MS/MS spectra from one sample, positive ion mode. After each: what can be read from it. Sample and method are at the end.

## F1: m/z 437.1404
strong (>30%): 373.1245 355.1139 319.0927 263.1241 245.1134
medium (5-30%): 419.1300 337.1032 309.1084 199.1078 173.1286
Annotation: Likely formula C16H24N2O12 ([M+H]+, ion C16H25N2O12+). Likely class: Carboxylic acids and derivatives. Estimated probability 1.00. Elutes at 37 s.
Structure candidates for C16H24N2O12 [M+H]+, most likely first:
  Rhizoferrin, O=C(O)CC(O)(CC(=O)NCCCCNC(=O)CC(O)(CC(=O)O)C(=O)O)C(=O)O 0.27
  O=C(CC(O)C(C(=O)O)C(=O)O)NCCCCNC(=O)CC(O)C(C(=O)O)C(=O)O 0.08
  other 0.65
Annotated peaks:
  173.1286: C8H17N2O2+
  199.1078: C9H15N2O3+
  245.1134: C10H17N2O5+ loss of C6H8O7
  263.1241: C10H19N2O6+ loss of C6H6O6
  309.1084: C14H17N2O6+ loss of C2H8O6
  319.0927: C15H15N2O6+ loss of CH10O6
  337.1032: C15H17N2O7+ loss of CH8O5
  355.1139: C15H19N2O8+ loss of CH6O4
  373.1245: C15H21N2O9+ loss of CH2O2 + H2O
  419.1300: C16H23N2O11+ loss of H2O

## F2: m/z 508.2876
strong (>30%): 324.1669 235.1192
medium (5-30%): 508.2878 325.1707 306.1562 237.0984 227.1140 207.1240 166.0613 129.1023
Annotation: Likely formula C23H37N7O6 ([M+H]+, ion C23H38N7O6+). Likely class: Polypeptides. Estimated probability 1.00. Elutes at 79 s.
Structure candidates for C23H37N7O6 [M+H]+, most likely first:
  CC(C)CC(NC(=O)C(C)N)C(=O)N1CCCC1C(=O)NC(Cc1c[nH]cn1)C(=O)NC(C)C(=O)O 0.18
  CCC(C)C(NC(=O)C(C)N)C(=O)N1CCCC1C(=O)NC(Cc1cnc[nH]1)C(=O)NC(C)C(=O)O (in silico) 0.03
  other 0.79
Annotated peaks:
  166.0613: C7H8N3O2+
  207.1240: C10H15N4O+
  227.1140: C9H15N4O3+
  235.1192: C11H15N4O2+
  237.0984: C10H13N4O3+
  306.1562: C14H20N5O3+
  324.1669: C14H22N5O4+ loss of C9H16N2O2
  508.2878: precursor

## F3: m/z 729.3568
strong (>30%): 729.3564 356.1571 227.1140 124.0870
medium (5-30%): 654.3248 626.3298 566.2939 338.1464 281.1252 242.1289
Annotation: Likely formula C34H48N8O10 ([M+H]+, ion C34H49N8O10+). Likely class: Polypeptides. Estimated probability 0.98. Elutes at 96 s.
Annotated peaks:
  124.0870: C6H10N3+
  227.1140: C9H15N4O3+
  242.1289: C14H16N3O+
  338.1464: C14H20N5O5+
  356.1571: C14H22N5O6+
  566.2939: C25H40N7O8+ loss of C9H9NO2
  626.3298: C31H44N7O7+ loss of C3H5NO3
  654.3248: C32H44N7O8+ loss of C2H5NO2
  729.3564: precursor

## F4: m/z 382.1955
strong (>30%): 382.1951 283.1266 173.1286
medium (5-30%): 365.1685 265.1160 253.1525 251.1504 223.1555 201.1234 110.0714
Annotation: Likely formula C16H29N3O6 ([M+Na]+, ion C16H29N3NaO6+). Estimated probability 0.98. Elutes at 101 s.
Annotated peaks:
  110.0714: C5H8N3+
  173.1286: C8H17N2O2+
  201.1234: C9H17N2O3+ loss of C7H12NNaO3
  253.1525: C11H22N2NaO3+ loss of C5H7NO3
  265.1160: C11H18N2NaO4+ loss of C5H11NO2
  283.1266: C11H20N2NaO5+ loss of C5H9NO
  365.1685: C16H26N2NaO6+ loss of NH3
  382.1951: precursor

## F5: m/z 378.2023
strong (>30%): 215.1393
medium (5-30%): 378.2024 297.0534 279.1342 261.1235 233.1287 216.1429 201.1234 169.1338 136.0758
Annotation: The ion is C19H28N3O5+. Possibly formed in the source. Estimated probability 1.00. Elutes at 119 s.
Annotated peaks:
  136.0758: C8H10NO+
  169.1338: C9H17N2O+
  201.1234: C9H17N2O3+ loss of C10H11NO2
  215.1393: C10H19N2O3+ loss of C9H9NO2
  233.1287: C13H17N2O2+ loss of C6H11NO3
  261.1235: C14H17N2O3+ loss of C5H11NO2
  279.1342: C14H19N2O4+ loss of C5H9NO
  378.2024: precursor

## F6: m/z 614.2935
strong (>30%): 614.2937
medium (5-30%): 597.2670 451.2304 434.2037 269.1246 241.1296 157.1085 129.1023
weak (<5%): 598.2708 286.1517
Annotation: Likely formula C29H39N7O8 ([M+H]+, ion C29H40N7O8+). Likely class: Polypeptides. Estimated probability 0.98. Elutes at 120 s.
Structure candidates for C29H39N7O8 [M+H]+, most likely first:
  N=C(N)NCCCC(N)C(=O)NC(CCC(=O)O)C(=O)NC(Cc1ccccc1)C(=O)NC(Cc1ccc(O)cc1)C(=O)O (in silico) 0.16
  other 0.84
Annotated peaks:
  157.1085: C6H13N4O+
  241.1296: C10H17N4O3+
  269.1246: C11H17N4O4+
  286.1517: C11H20N5O4+
  434.2037: C20H28N5O6+ loss of C9H12N2O2
  451.2304: C20H31N6O6+ loss of C9H9NO2
  597.2670: C29H37N6O8+ loss of NH3
  614.2937: precursor

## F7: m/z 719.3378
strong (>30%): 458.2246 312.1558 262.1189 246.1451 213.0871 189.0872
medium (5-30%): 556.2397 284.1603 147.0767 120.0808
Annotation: Likely formula C32H46N8O11 ([M+H]+, ion C32H47N8O11+). Likely class: Polypeptides. Estimated probability 0.90. Elutes at 124 s.
Structure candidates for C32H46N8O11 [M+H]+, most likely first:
  CC(C)C(NC(=O)C(CC(=O)O)NC(=O)C1CCCN1C(=O)C(CC(N)=O)NC(=O)C(N)Cc1ccccc1)C(=O)NC(CCC(N)=O)C(=O)O (in silico) 0.16
  other 0.84
Annotated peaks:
  120.0808: C8H10N+
  147.0767: C5H11N2O3+
  189.0872: C7H13N2O4+
  213.0871: C9H13N2O4+
  246.1451: C10H20N3O4+
  262.1189: C13H16N3O3+
  284.1603: C13H22N3O4+
  458.2246: C19H32N5O8+
  556.2397: C27H34N5O8+ loss of C5H13N3O3

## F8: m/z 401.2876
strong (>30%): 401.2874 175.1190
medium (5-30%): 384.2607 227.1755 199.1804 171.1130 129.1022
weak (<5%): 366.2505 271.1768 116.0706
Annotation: The ion is C18H37N6O4+. Likely class: Polypeptides. Estimated probability 0.99. Elutes at 125 s.
Annotated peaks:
  116.0706: C5H10NO2+
  171.1130: C8H15N2O2+
  175.1190: C6H15N4O2+
  199.1804: C11H23N2O+
  227.1755: C12H23N2O2+ loss of C6H14N4O2
  271.1768: C12H23N4O3+ loss of C6H14N2O
  366.2505: C18H32N5O3+ loss of H2O + NH3
  384.2607: C18H34N5O4+ loss of NH3
  401.2874: precursor

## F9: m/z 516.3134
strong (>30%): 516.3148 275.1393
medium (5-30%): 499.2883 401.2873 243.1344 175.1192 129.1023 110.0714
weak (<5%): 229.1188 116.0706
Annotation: Likely formula C22H41N7O7 ([M+H]+, ion C22H42N7O7+). Estimated probability 0.95. Elutes at 129 s.
Annotated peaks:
  110.0714: C5H8N3+
  116.0706: C5H10NO2+
  175.1192: C6H15N4O2+
  243.1344: C11H19N2O4+
  275.1393: C15H19N2O3+
  401.2873: C18H37N6O4+ loss of C4H5NO3
  499.2883: C22H39N6O7+ loss of NH3
  516.3148: precursor

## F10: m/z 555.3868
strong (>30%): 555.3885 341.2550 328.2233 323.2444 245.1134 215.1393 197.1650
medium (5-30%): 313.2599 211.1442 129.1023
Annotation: Likely formula C27H50N6O6 ([M+H]+, ion C27H51N6O6+). Estimated probability 0.93. Elutes at 139 s.
Annotated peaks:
  197.1650: C11H21N2O+
  211.1442: C11H19N2O2+
  215.1393: C10H19N2O3+
  245.1134: C10H17N2O5+
  313.2599: C16H33N4O2+
  328.2233: C16H30N3O4+
  341.2550: C17H33N4O3+
  555.3885: precursor

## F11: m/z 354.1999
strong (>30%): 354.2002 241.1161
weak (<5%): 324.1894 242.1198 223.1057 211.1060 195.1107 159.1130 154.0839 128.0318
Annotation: Likely formula C15H29N3O5 ([M+Na]+, ion C15H29N3NaO5+). Estimated probability 0.99. Elutes at 139 s.
Annotated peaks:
  128.0318: C3H7NNaO3+
  154.0839: C6H13NNaO2+
  159.1130: C7H15N2O2+ loss of C8H14NNaO3
  195.1107: C8H16N2NaO2+ loss of C7H13NO3
  211.1060: C8H16N2NaO3+ loss of C7H13NO2
  223.1057: C9H16N2NaO3+ loss of C6H13NO2
  241.1161: C9H18N2NaO4+ loss of C6H11NO
  324.1894: C14H27N3NaO4+ loss of CH2O
  354.2002: precursor

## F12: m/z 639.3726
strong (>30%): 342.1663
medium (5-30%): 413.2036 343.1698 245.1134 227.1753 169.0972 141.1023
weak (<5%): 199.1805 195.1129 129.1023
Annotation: Likely formula C30H50N6O9 ([M+H]+, ion C30H51N6O9+). Likely class: Polypeptides. Estimated probability 0.97. Elutes at 141 s.
Annotated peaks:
  141.1023: C7H13N2O+
  169.0972: C8H13N2O2+
  227.1753: C12H23N2O2+
  245.1134: C10H17N2O5+
  342.1663: C15H24N3O6+
  413.2036: C18H29N4O7+

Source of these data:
Source: Collimonas sp. OK412
MS platform: Q Exactive
Sample: method: C18 reverse phase, positive mode, Q Exactive; material: culture supernatant; strain: Collimonas sp. OK412; medium: R2A; extract: methanol-water (1:1)
Data set: Populus trees 153 microbial isolates
MassIVE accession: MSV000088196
